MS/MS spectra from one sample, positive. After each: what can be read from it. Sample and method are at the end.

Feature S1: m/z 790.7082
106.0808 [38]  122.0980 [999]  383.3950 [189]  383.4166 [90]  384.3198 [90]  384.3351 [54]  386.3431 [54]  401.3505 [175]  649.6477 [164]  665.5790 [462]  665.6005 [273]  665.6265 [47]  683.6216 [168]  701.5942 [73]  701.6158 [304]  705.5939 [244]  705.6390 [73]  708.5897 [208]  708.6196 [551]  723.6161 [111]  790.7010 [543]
Unassigned. Eluted at 12.5 min.

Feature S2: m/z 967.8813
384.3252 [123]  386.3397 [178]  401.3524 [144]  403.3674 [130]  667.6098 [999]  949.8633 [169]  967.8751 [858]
No confident match or formula. Eluted at 12.6 min.

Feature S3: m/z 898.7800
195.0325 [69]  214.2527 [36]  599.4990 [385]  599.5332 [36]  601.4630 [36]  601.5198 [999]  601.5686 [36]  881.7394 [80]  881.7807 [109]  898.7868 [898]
Ion C57H104NO6+, likely [M+NH4]+ of C57H100O6; structure open. Class: Glycerolipids. Eluted at 12.6 min.
Peaks: 599.4990: C39H67O4+ | 601.5198: C39H69O4+ | 898.7868: C57H104NO6+ (precursor)

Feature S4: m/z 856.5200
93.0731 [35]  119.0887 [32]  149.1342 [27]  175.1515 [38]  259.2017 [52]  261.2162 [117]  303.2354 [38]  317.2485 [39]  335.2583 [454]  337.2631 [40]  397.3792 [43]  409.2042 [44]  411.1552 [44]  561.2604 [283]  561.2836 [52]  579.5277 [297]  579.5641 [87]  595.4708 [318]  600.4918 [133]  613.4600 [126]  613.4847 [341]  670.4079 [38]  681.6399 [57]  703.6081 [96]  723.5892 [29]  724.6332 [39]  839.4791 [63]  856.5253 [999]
The ion is best explained as C45H78NO12S+. Eluted at 13.1 min.
Peaks: 119.0887: C6H15S+ | 149.1342: C11H17+ | 175.1515: C10H23S+ | 303.2354: C17H35O2S+ | 397.3792: C29H49+ | 856.5253: C45H78NO12S+ (precursor)

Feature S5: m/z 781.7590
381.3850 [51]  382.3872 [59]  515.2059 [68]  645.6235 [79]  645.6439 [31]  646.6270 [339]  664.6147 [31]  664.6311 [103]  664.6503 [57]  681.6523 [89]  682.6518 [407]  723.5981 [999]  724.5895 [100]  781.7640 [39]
No annotation. Eluted at 13.3 min.

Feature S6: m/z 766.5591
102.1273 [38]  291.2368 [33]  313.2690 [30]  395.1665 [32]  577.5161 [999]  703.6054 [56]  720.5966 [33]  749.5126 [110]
phosphatidylglycerol (or its isomer BMP); PG 34:1; C40H77O10P; [M+NH4]+. Eluted at 14.1 min.

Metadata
Source given for the study: unidentified soil organisms
Instrument: TripleTOF 5600
Method: positive mode, TripleTOF 5600
Material: soil
Dataset: Nitrogen deposition soil samples
